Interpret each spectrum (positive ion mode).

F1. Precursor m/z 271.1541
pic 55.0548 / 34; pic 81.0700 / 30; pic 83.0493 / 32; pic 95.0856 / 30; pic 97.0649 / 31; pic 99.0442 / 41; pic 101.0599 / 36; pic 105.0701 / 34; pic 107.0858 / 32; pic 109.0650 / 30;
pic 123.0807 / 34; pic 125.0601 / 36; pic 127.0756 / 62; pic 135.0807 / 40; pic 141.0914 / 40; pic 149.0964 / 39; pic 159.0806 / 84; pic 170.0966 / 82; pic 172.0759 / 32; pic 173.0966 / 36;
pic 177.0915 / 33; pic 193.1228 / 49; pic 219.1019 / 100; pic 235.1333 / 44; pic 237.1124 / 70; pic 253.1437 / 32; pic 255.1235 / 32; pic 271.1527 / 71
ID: Composition C14H23O5+; not identified further. Eluted at 2.7 min.
Peak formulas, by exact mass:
- m/z 271.1527 precursor
- m/z 255.1235 C13H19O5+ (CH4 lost)
- m/z 253.1437 C14H21O4+ (H2O lost)
- m/z 237.1124 C13H17O4+ (CH6O lost)
- m/z 235.1333 C14H19O3+ (2 H2O lost)
- m/z 219.1019 C13H15O3+ (CH8O2 lost)
- m/z 193.1228 C12H17O2+ (C2H6O3 lost)
- m/z 177.0915 C11H13O2+ (C3H10O3 lost)
- m/z 173.0966 C12H13O+ (C2H10O4 lost)
- m/z 159.0806 C11H11O+ (C3H12O4 lost)
- m/z 149.0964 C10H13O+ (C4H10O4 lost)
- m/z 141.0914 C8H13O2+ (C6H10O3 lost)
- m/z 135.0807 C9H11O+ (C5H12O4 lost)
- m/z 127.0756 C7H11O2+ (C7H12O3 lost)
- m/z 125.0601 C7H9O2+ (C7H14O3 lost)
- m/z 123.0807 C8H11O+ (C6H12O4 lost)
- m/z 109.0650 C7H9O+ (C7H14O4 lost)
- m/z 107.0858 C8H11+ (C6H12O5 lost)
- m/z 105.0701 C8H9+ (C6H14O5 lost)
- m/z 101.0599 C5H9O2+ (C9H14O3 lost)
- m/z 99.0442 C5H7O2+ (C9H16O3 lost)
- m/z 97.0649 C6H9O+ (C8H14O4 lost)
- m/z 95.0856 C7H11+ (C7H12O5 lost)
- m/z 83.0493 C5H7O+ (C9H16O4 lost)
- m/z 81.0700 C6H9+ (C8H14O5 lost)
- m/z 55.0548 C4H7+

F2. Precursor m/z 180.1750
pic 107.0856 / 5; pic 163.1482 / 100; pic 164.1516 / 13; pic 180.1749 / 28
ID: Composition C12H22N+; not identified further. Likely class: Organonitrogen compounds. Eluted at 3.1 min.
Peak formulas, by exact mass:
- m/z 180.1749 precursor
- m/z 163.1482 C12H19+ (NH3 lost)
- m/z 107.0856 C8H11+ (C4H11N lost)

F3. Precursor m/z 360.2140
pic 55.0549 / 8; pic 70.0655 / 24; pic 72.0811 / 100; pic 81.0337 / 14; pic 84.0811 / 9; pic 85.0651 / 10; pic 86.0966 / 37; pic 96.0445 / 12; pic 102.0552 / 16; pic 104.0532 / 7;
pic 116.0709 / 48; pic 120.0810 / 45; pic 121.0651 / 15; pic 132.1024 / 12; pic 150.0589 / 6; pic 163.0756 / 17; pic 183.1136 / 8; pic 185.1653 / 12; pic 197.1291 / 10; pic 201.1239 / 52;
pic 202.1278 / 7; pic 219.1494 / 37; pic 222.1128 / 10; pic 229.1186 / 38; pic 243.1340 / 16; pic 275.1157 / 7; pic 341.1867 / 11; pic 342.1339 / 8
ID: C16H30N3O6+; most likely C16H29N3O6 as [M+H]+. No structure assigned. Eluted at 2.4 min.
Peak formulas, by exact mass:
- m/z 243.1340 C11H19N2O4+ (C5H11NO2 lost)
- m/z 229.1186 C10H17N2O4+ (C6H13NO2 lost)
- m/z 219.1494 C13H19N2O+ (C3H11NO5 lost)
- m/z 201.1239 C9H17N2O3+ (C7H13NO3 lost)
- m/z 197.1291 C10H17N2O2+ (C6H13NO4 lost)
- m/z 185.1653 C10H21N2O+ (C6H9NO5 lost)
- m/z 183.1136 C9H15N2O2+ (C7H15NO4 lost)
- m/z 163.0756 C10H11O2+ (C6H19N3O4 lost)
- m/z 132.1024 C6H14NO2+
- m/z 121.0651 C8H9O+
- m/z 120.0810 C8H10N+
- m/z 116.0709 C5H10NO2+
- m/z 102.0552 C4H8NO2+
- m/z 96.0445 C5H6NO+
- m/z 86.0966 C5H12N+
- m/z 85.0651 C5H9O+
- m/z 84.0811 C5H10N+
- m/z 81.0337 C5H5O+
- m/z 72.0811 C4H10N+
- m/z 70.0655 C4H8N+
- m/z 55.0549 C4H7+

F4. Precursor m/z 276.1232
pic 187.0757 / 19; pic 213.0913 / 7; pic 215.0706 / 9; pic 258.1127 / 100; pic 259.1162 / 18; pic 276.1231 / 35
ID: Composition C15H18NO4+; not identified further. Eluted at 2.6 min.
Peak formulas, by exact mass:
- m/z 276.1231 precursor
- m/z 258.1127 C15H16NO3+ (H2O lost)
- m/z 215.0706 C13H11O3+ (C2H7NO lost)
- m/z 213.0913 C14H13O2+ (CH5NO2 lost)
- m/z 187.0757 C12H11O2+ (C3H7NO2 lost)

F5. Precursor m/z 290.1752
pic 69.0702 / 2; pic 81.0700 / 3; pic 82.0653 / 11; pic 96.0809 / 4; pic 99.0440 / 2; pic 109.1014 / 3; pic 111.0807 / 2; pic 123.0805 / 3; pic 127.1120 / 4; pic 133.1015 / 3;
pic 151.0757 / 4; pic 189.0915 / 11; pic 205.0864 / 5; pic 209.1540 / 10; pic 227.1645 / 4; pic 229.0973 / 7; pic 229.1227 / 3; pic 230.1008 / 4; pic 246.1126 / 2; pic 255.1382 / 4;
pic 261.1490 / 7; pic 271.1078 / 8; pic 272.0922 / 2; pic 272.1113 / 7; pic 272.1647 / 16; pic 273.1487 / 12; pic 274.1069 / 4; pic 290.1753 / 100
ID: Composition C17H24NO3+; not identified further. Eluted at 2.7 min.
Peak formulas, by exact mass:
- m/z 290.1753 precursor
- m/z 273.1487 C17H21O3+ (NH3 lost)
- m/z 272.1647 C17H22NO2+ (H2O lost)
- m/z 261.1490 C16H21O3+ (CH3N lost)
- m/z 255.1382 C17H19O2+ (H2O + NH3 lost)
- m/z 246.1126 C14H16NO3+ (C3H8 lost)
- m/z 229.1227 C15H17O2+ (C2H7NO lost)
- m/z 209.1540 C13H21O2+ (C4H3NO lost)
- m/z 205.0864 C12H13O3+ (C5H11N lost)
- m/z 189.0915 C12H13O2+ (C5H11NO lost)
- m/z 151.0757 C9H11O2+ (C8H13NO lost)
- m/z 133.1015 C10H13+ (C7H11NO3 lost)
- m/z 127.1120 C8H15O+ (C9H9NO2 lost)
- m/z 123.0805 C8H11O+ (C9H13NO2 lost)
- m/z 111.0807 C7H11O+ (C10H13NO2 lost)
- m/z 109.1014 C8H13+ (C9H11NO3 lost)
- m/z 99.0440 C5H7O2+ (C12H17NO lost)
- m/z 96.0809 C6H10N+ (C11H14O3 lost)
- m/z 82.0653 C5H8N+
- m/z 81.0700 C6H9+
- m/z 69.0702 C5H9+

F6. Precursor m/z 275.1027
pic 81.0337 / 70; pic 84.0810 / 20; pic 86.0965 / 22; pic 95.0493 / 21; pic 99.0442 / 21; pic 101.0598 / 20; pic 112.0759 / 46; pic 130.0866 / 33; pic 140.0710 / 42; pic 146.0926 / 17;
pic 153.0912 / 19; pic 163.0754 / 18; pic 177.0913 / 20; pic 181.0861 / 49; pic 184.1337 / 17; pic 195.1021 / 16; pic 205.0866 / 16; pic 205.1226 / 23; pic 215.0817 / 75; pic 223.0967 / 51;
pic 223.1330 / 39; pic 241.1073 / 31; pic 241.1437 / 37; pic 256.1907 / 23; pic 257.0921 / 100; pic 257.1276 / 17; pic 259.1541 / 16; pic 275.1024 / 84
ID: Tentative composition C14H15N2O4+. Eluted at 2.5 min.
Peak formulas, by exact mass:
- m/z 275.1024 precursor
- m/z 257.0921 C14H13N2O3+ (H2O lost)
- m/z 215.0817 C12H11N2O2+ (C2H4O2 lost)
- m/z 205.0866 C12H13O3+ (C2H2N2O lost)
- m/z 181.0861 C10H13O3+ (C4H2N2O lost)
- m/z 177.0913 C11H13O2+ (C3H2N2O2 lost)
- m/z 163.0754 C10H11O2+ (C4H4N2O2 lost)
- m/z 140.0710 C7H10NO2+ (C7H5NO2 lost)
- m/z 112.0759 C6H10NO+ (C8H5NO3 lost)
- m/z 101.0598 C5H9O2+ (C9H6N2O2 lost)
- m/z 99.0442 C5H7O2+ (C9H8N2O2 lost)
- m/z 95.0493 C6H7O+ (C8H8N2O3 lost)
- m/z 84.0810 C5H10N+ (C9H5NO4 lost)
- m/z 81.0337 C5H5O+ (C9H10N2O3 lost)

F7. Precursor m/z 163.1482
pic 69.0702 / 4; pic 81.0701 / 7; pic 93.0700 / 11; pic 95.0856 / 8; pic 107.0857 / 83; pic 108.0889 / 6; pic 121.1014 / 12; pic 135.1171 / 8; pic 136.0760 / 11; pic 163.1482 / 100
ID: Composition C12H19+; not identified further. Co-elutes with F2, which gives this ion as a fragment: possibly formed in the source. Eluted at 3.1 min.
Peak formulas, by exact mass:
- m/z 163.1482 precursor
- m/z 135.1171 C10H15+ (C2H4 lost)
- m/z 121.1014 C9H13+ (C3H6 lost)
- m/z 107.0857 C8H11+ (C4H8 lost)
- m/z 95.0856 C7H11+ (C5H8 lost)
- m/z 93.0700 C7H9+ (C5H10 lost)
- m/z 81.0701 C6H9+ (C6H10 lost)
- m/z 69.0702 C5H9+ (C7H10 lost)

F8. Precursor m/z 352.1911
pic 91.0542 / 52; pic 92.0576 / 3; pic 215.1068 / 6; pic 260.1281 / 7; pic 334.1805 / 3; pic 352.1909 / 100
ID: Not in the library, but it fragments like donepezil (COc1cc2c(cc1OC)C(=O)C(CC1CCN(Cc3ccccc3)CC1)C2) offset by -28.0313 = -C2H4. Ion C22H26NO3+, neutral C22H25NO3. The link is tentative. Eluted at 2.9 min.
Peak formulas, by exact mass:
- m/z 352.1909 precursor
- m/z 334.1805 C22H24NO2+ (H2O lost)
- m/z 260.1281 C15H18NO3+ (C7H8 lost)
- m/z 215.1068 C14H15O2+ (C8H11NO lost)
- m/z 91.0542 C7H7+

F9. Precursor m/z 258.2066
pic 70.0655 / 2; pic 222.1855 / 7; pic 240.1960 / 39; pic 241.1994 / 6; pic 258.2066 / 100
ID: C14H28NO3+; most likely C14H27NO3 as [M+H]+. No structure assigned. Eluted at 2.6 min.
Possible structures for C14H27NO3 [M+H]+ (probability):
- 21% CC1NC(CCCCCCCC(=O)O)CCC1O
- 79% other
Peak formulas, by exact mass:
- m/z 258.2066 precursor
- m/z 240.1960 C14H26NO2+ (H2O lost)
- m/z 222.1855 C14H24NO+ (2 H2O lost)
- m/z 70.0655 C4H8N+ (C10H20O3 lost)

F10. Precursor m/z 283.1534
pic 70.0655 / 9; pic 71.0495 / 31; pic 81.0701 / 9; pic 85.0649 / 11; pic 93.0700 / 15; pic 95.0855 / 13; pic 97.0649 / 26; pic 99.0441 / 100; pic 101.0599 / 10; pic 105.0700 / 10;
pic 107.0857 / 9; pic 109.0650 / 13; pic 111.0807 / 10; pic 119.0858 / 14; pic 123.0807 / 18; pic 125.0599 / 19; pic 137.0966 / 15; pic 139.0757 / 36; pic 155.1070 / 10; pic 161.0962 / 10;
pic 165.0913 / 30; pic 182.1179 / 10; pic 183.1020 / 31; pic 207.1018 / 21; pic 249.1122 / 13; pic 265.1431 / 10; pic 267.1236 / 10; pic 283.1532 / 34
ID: Composition C15H23O5+; not identified further. Eluted at 3.0 min.
Possible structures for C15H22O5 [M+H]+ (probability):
- 13% 2,5,8,11,14-Pentadecanepentone, CC(=O)CCC(=O)CCC(=O)CCC(=O)CCC(C)=O
- 7% 4,4-bis(2-oxopropyl)nonane-2,5,8-trione, CC(=O)CCC(=O)C(CC(C)=O)(CC(C)=O)CC(C)=O
- 80% other
Peak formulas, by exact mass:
- m/z 283.1532 precursor
- m/z 267.1236 C14H19O5+ (CH4 lost)
- m/z 265.1431 C15H21O4+ (H2O lost)
- m/z 249.1122 C14H17O4+ (CH6O lost)
- m/z 207.1018 C12H15O3+ (C3H8O2 lost)
- m/z 183.1020 C10H15O3+ (C5H8O2 lost)
- m/z 165.0913 C10H13O2+ (C5H10O3 lost)
- m/z 161.0962 C11H13O+ (C4H10O4 lost)
- m/z 155.1070 C9H15O2+ (C6H8O3 lost)
- m/z 139.0757 C8H11O2+ (C7H12O3 lost)
- m/z 137.0966 C9H13O+ (C6H10O4 lost)
- m/z 125.0599 C7H9O2+ (C8H14O3 lost)
- m/z 123.0807 C8H11O+ (C7H12O4 lost)
- m/z 119.0858 C9H11+ (C6H12O5 lost)
- m/z 111.0807 C7H11O+ (C8H12O4 lost)
- m/z 109.0650 C7H9O+ (C8H14O4 lost)
- m/z 107.0857 C8H11+ (C7H12O5 lost)
- m/z 105.0700 C8H9+ (C7H14O5 lost)
- m/z 101.0599 C5H9O2+ (C10H14O3 lost)
- m/z 99.0441 C5H7O2+ (C10H16O3 lost)
- m/z 97.0649 C6H9O+ (C9H14O4 lost)
- m/z 95.0855 C7H11+ (C8H12O5 lost)
- m/z 93.0700 C7H9+ (C8H14O5 lost)
- m/z 85.0649 C5H9O+ (C10H14O4 lost)
- m/z 81.0701 C6H9+
- m/z 71.0495 C4H7O+

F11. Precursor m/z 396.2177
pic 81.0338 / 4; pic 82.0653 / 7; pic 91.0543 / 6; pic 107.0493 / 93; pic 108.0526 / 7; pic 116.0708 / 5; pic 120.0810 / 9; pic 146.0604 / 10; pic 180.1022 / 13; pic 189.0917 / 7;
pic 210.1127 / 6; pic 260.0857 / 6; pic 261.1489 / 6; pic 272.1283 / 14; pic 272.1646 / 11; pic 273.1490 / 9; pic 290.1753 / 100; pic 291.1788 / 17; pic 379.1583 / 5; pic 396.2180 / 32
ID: C24H30NO4+; most likely C24H29NO4 as [M+H]+. No structure assigned. Eluted at 3.1 min.
Peak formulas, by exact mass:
- m/z 396.2180 precursor
- m/z 290.1753 C17H24NO3+ (C7H6O lost)
- m/z 273.1490 C17H21O3+ (C7H9NO lost)
- m/z 272.1646 C17H22NO2+ (C7H8O2 lost)
- m/z 272.1283 C16H18NO3+ (C8H12O lost)
- m/z 261.1489 C16H21O3+ (C8H9NO lost)
- m/z 210.1127 C11H16NO3+ (C13H14O lost)
- m/z 189.0917 C12H13O2+
- m/z 180.1022 C10H14NO2+
- m/z 146.0604 C9H8NO+
- m/z 120.0810 C8H10N+
- m/z 116.0708 C5H10NO2+
- m/z 107.0493 C7H7O+
- m/z 91.0543 C7H7+
- m/z 82.0653 C5H8N+
- m/z 81.0338 C5H5O+

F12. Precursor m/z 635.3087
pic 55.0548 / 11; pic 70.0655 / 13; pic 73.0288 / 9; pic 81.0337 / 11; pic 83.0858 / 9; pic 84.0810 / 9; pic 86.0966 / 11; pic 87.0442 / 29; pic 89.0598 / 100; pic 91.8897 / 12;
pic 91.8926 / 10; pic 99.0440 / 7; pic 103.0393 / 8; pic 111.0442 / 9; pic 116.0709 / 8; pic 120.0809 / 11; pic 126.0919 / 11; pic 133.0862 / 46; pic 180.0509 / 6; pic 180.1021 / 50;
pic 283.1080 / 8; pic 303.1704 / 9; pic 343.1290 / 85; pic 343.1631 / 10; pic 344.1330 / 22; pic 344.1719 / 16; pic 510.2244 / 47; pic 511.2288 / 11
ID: C34H43N4O8+; most likely C34H42N4O8 as [M+H]+. No structure assigned. Likely class: Tetrapyrroles and derivatives. Eluted at 3.4 min.
Peak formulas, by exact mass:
- m/z 510.2244 C27H32N3O7+ (C7H11NO lost)
- m/z 344.1719 C16H26NO7+
- m/z 343.1290 C18H19N2O5+
- m/z 303.1704 C17H23N2O3+
- m/z 283.1080 C16H15N2O3+
- m/z 180.1021 C10H14NO2+
- m/z 180.0509 C5H10NO6+
- m/z 126.0919 C7H12NO+
- m/z 120.0809 C8H10N+
- m/z 116.0709 C5H10NO2+
- m/z 111.0442 C6H7O2+
- m/z 103.0393 C4H7O3+
- m/z 99.0440 C5H7O2+
- m/z 87.0442 C4H7O2+
- m/z 86.0966 C5H12N+
- m/z 84.0810 C5H10N+
- m/z 83.0858 C6H11+
- m/z 81.0337 C5H5O+
- m/z 73.0288 C3H5O2+
- m/z 70.0655 C4H8N+
- m/z 55.0548 C4H7+

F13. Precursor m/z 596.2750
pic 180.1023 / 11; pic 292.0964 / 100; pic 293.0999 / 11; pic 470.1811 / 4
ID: Unassigned. Eluted at 3.2 min.

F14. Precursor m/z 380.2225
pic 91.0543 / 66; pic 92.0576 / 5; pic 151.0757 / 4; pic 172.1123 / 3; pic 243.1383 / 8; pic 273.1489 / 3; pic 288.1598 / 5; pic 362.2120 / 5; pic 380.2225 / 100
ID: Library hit: donepezil; C24H29NO3; [M+H]+; COc1cc2c(cc1OC)C(=O)C(CC1CCN(Cc3ccccc3)CC1)C2. Belongs to Piperidines. Eluted at 3.4 min.
Peak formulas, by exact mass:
- m/z 380.2225 precursor
- m/z 362.2120 C24H28NO2+ (H2O lost)
- m/z 288.1598 C17H22NO3+ (C7H8 lost)
- m/z 273.1489 C17H21O3+ (C7H9N lost)
- m/z 243.1383 C16H19O2+ (C8H11NO lost)
- m/z 172.1123 C12H14N+
- m/z 151.0757 C9H11O2+
- m/z 91.0543 C7H7+ benzyl/tropylium

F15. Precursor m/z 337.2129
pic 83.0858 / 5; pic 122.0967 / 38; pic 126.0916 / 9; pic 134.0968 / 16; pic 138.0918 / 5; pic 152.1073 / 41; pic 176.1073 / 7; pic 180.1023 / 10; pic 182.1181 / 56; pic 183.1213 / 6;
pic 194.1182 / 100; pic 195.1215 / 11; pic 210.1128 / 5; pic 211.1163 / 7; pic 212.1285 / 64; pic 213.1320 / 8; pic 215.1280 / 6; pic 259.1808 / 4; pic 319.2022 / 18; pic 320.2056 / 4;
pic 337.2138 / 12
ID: Level 4: C18H28N2O4 | [M+H]+. Eluted at 3.4 min.
Peak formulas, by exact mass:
- m/z 337.2138 precursor
- m/z 319.2022 C18H27N2O3+ (H2O lost)
- m/z 259.1808 C16H23N2O+ (C2H6O3 lost)
- m/z 215.1280 C11H19O4+ (C7H10N2 lost)
- m/z 212.1285 C11H18NO3+ (C7H11NO lost)
- m/z 210.1128 C11H16NO3+ (C7H13NO lost)
- m/z 194.1182 C11H16NO2+ (C7H13NO2 lost)
- m/z 182.1181 C10H16NO2+ (C8H13NO2 lost)
- m/z 180.1023 C10H14NO2+ (C8H15NO2 lost)
- m/z 176.1073 C11H14NO+ (C7H15NO3 lost)
- m/z 152.1073 C9H14NO+ (C9H15NO3 lost)
- m/z 138.0918 C8H12NO+ (C10H17NO3 lost)
- m/z 134.0968 C9H12N+
- m/z 126.0916 C7H12NO+
- m/z 122.0967 C8H12N+
- m/z 83.0858 C6H11+

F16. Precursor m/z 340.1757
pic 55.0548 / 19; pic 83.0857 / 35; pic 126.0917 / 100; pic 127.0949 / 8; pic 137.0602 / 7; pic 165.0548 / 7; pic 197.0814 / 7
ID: Tentative composition C17H26NO6+. Eluted at 3.4 min.
Peak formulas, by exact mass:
- m/z 197.0814 C10H13O4+ (C7H13NO2 lost)
- m/z 165.0548 C9H9O3+ (C8H17NO3 lost)
- m/z 137.0602 C8H9O2+
- m/z 126.0917 C7H12NO+
- m/z 83.0857 C6H11+
- m/z 55.0548 C4H7+

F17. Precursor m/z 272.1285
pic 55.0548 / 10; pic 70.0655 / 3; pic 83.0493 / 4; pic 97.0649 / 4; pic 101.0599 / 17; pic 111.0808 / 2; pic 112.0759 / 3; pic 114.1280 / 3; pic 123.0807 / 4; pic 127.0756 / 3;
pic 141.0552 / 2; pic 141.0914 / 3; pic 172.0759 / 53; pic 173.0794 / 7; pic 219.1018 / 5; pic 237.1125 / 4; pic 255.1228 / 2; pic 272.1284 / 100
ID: Composition C16H18NO3+; not identified further. Eluted at 2.7 min.
Peak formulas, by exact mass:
- m/z 272.1284 precursor
- m/z 219.1018 C13H15O3+ (C3H3N lost)
- m/z 172.0759 C11H10NO+ (C5H8O2 lost)
- m/z 141.0914 C8H13O2+ (C8H5NO lost)
- m/z 141.0552 C7H9O3+ (C9H9N lost)
- m/z 127.0756 C7H11O2+ (C9H7NO lost)
- m/z 123.0807 C8H11O+ (C8H7NO2 lost)
- m/z 112.0759 C6H10NO+ (C10H8O2 lost)
- m/z 111.0808 C7H11O+ (C9H7NO2 lost)
- m/z 101.0599 C5H9O2+ (C11H9NO lost)
- m/z 97.0649 C6H9O+ (C10H9NO2 lost)
- m/z 83.0493 C5H7O+ (C11H11NO2 lost)
- m/z 70.0655 C4H8N+
- m/z 55.0548 C4H7+

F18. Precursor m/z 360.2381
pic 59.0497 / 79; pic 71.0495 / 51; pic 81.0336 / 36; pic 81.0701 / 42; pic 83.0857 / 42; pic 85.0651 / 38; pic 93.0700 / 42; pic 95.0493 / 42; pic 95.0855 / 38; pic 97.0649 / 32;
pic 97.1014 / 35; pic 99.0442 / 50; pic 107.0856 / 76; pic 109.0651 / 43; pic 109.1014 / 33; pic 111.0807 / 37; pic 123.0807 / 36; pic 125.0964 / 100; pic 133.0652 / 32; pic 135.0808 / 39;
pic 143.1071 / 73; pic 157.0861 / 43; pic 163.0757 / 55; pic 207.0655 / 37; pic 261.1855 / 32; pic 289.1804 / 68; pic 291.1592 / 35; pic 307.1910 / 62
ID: C18H34NO6+; most likely C18H30O6 as [M+NH4]+. No structure assigned. Eluted at 3.5 min.
Peak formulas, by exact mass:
- m/z 307.1910 C18H27O4+ (2 H2O + NH3 lost)
- m/z 289.1804 C18H25O3+ (H9NO3 lost)
- m/z 261.1855 C17H25O2+ (CH9NO4 lost)
- m/z 163.0757 C10H11O2+ (C8H23NO4 lost)
- m/z 157.0861 C8H13O3+
- m/z 143.1071 C8H15O2+
- m/z 135.0808 C9H11O+
- m/z 133.0652 C9H9O+
- m/z 125.0964 C8H13O+
- m/z 123.0807 C8H11O+
- m/z 111.0807 C7H11O+
- m/z 109.1014 C8H13+
- m/z 109.0651 C7H9O+
- m/z 107.0856 C8H11+
- m/z 99.0442 C5H7O2+
- m/z 97.1014 C7H13+
- m/z 97.0649 C6H9O+
- m/z 95.0855 C7H11+
- m/z 95.0493 C6H7O+
- m/z 93.0700 C7H9+
- m/z 85.0651 C5H9O+
- m/z 83.0857 C6H11+
- m/z 81.0701 C6H9+
- m/z 81.0336 C5H5O+
- m/z 71.0495 C4H7O+
- m/z 59.0497 C3H7O+

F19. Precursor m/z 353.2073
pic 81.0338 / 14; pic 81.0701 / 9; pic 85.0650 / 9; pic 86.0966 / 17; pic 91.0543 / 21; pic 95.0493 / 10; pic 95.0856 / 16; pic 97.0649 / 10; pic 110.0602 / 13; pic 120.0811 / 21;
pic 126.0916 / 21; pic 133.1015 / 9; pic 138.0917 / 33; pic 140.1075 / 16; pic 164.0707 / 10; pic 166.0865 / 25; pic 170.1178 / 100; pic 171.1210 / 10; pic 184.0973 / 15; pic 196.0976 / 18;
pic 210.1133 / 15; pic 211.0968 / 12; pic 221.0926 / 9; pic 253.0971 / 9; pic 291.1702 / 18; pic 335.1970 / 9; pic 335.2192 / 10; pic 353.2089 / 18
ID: Tentative composition C18H29N2O5+. Eluted at 3.1 min.
Possible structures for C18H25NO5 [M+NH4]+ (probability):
- 34% Senecionine, CC=C1CC(C)C(C)(O)C(=O)OCC2=CCN3CCC(OC1=O)C23
- 6% Senecivernine, C=C1C(=O)OC2CCN3CC=C(COC(=O)C(C)(O)C(C)C1C)C23
- 4% retroisosenine, CC1CC2(C)CC(=O)OC3CCN4CC=C(COC(=O)C1(C)O2)C34
- 4% Dororenine, CC1=CC(=O)OC2CCN3CC=C(COC(=O)C(C)(O)C(C)C1)C23
- 52% other
Peak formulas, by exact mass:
- m/z 353.2089 precursor
- m/z 335.1970 C18H27N2O4+ (H2O lost)
- m/z 291.1702 C16H23N2O3+ (C2H6O2 lost)
- m/z 221.0926 C11H13N2O3+ (C7H16O2 lost)
- m/z 211.0968 C11H15O4+ (C7H14N2O lost)
- m/z 210.1133 C11H16NO3+ (C7H13NO2 lost)
- m/z 196.0976 C10H14NO3+ (C8H15NO2 lost)
- m/z 184.0973 C9H14NO3+ (C9H15NO2 lost)
- m/z 170.1178 C9H16NO2+ (C9H13NO3 lost)
- m/z 166.0865 C9H12NO2+ (C9H17NO3 lost)
- m/z 164.0707 C9H10NO2+ (C9H19NO3 lost)
- m/z 140.1075 C8H14NO+
- m/z 138.0917 C8H12NO+
- m/z 133.1015 C10H13+
- m/z 126.0916 C7H12NO+
- m/z 120.0811 C8H10N+
- m/z 110.0602 C6H8NO+
- m/z 97.0649 C6H9O+
- m/z 95.0856 C7H11+
- m/z 95.0493 C6H7O+
- m/z 91.0543 C7H7+
- m/z 86.0966 C5H12N+
- m/z 85.0650 C5H9O+
- m/z 81.0701 C6H9+
- m/z 81.0338 C5H5O+

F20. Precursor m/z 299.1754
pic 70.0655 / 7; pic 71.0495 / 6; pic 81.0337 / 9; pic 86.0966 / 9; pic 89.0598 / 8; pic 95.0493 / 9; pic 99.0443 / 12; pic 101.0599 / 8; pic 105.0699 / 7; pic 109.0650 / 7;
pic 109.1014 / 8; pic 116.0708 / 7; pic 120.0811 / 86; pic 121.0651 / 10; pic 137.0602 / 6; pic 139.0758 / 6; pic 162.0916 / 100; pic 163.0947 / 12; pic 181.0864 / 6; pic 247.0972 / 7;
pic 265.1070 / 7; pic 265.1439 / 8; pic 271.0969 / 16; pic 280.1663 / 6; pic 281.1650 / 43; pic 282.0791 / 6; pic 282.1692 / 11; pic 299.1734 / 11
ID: Composition C18H23N2O2+; not identified further. Eluted at 2.6 min.
Peak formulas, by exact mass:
- m/z 299.1734 precursor
- m/z 281.1650 C18H21N2O+ (H2O lost)
- m/z 162.0916 C10H12NO+ (C8H11NO lost)
- m/z 139.0758 C8H11O2+ (C10H12N2 lost)
- m/z 137.0602 C8H9O2+ (C10H14N2 lost)
- m/z 121.0651 C8H9O+ (C10H14N2O lost)
- m/z 120.0811 C8H10N+ (C10H13NO2 lost)
- m/z 116.0708 C5H10NO2+ (C13H13N lost)
- m/z 109.1014 C8H13+ (C10H10N2O2 lost)
- m/z 109.0650 C7H9O+ (C11H14N2O lost)
- m/z 105.0699 C8H9+ (C10H14N2O2 lost)
- m/z 101.0599 C5H9O2+ (C13H14N2 lost)
- m/z 99.0443 C5H7O2+
- m/z 95.0493 C6H7O+
- m/z 86.0966 C5H12N+
- m/z 81.0337 C5H5O+
- m/z 71.0495 C4H7O+
- m/z 70.0655 C4H8N+

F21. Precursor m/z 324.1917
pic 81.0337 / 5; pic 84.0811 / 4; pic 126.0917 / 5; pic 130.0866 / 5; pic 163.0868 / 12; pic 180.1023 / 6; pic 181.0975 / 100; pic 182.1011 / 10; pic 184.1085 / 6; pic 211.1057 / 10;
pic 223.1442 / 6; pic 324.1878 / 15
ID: Formula only (level 4): C16H25N3O4, [M+H]+. Eluted at 2.6 min.
Peak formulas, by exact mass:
- m/z 223.1442 C12H19N2O2+ (C4H7NO2 lost)
- m/z 184.1085 C8H14N3O2+ (C8H12O2 lost)
- m/z 181.0975 C9H13N2O2+ (C7H13NO2 lost)
- m/z 180.1023 C10H14NO2+ (C6H12N2O2 lost)
- m/z 163.0868 C9H11N2O+ (C7H15NO3 lost)
- m/z 130.0866 C6H12NO2+ (C10H14N2O2 lost)
- m/z 126.0917 C7H12NO+ (C9H14N2O3 lost)
- m/z 84.0811 C5H10N+
- m/z 81.0337 C5H5O+

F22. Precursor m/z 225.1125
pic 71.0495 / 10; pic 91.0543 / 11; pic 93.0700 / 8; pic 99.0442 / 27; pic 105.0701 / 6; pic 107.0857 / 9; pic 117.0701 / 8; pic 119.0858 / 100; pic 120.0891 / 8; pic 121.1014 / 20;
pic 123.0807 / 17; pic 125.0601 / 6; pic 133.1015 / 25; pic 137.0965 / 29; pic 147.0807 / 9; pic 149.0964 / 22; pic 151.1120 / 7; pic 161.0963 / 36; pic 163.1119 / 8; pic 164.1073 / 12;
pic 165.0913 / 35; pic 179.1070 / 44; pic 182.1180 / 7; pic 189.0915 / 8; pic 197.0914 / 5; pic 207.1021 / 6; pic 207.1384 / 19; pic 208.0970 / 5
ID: Composition C12H17O4+; not identified further. Eluted at 2.7 min.
Peak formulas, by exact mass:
- m/z 207.1021 C12H15O3+ (H2O lost)
- m/z 189.0915 C12H13O2+ (2 H2O lost)
- m/z 179.1070 C11H15O2+ (CH2O2 lost)
- m/z 165.0913 C10H13O2+ (C2H4O2 lost)
- m/z 163.1119 C11H15O+ (CH2O3 lost)
- m/z 161.0963 C11H13O+ (CH2O2 + H2O lost)
- m/z 151.1120 C10H15O+ (C2H2O3 lost)
- m/z 149.0964 C10H13O+ (C2H4O3 lost)
- m/z 147.0807 C10H11O+ (C2H6O3 lost)
- m/z 137.0965 C9H13O+ (C3H4O3 lost)
- m/z 133.1015 C10H13+ (C2H4O4 lost)
- m/z 125.0601 C7H9O2+ (C5H8O2 lost)
- m/z 123.0807 C8H11O+ (C4H6O3 lost)
- m/z 121.1014 C9H13+ (C3H4O4 lost)
- m/z 119.0858 C9H11+ (C3H6O4 lost)
- m/z 117.0701 C9H9+ (C3H8O4 lost)
- m/z 107.0857 C8H11+ (C4H6O4 lost)
- m/z 105.0701 C8H9+ (C4H8O4 lost)
- m/z 99.0442 C5H7O2+ (C7H10O2 lost)
- m/z 93.0700 C7H9+ (C5H8O4 lost)
- m/z 91.0543 C7H7+ (C5H10O4 lost)
- m/z 71.0495 C4H7O+ (C8H10O3 lost)

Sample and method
Organism or sample type: Homo sapiens
Acquired on: Q Exactive
Study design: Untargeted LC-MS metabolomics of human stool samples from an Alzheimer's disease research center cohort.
Material: stool
Data set: U19 Stanford ADRC Samples
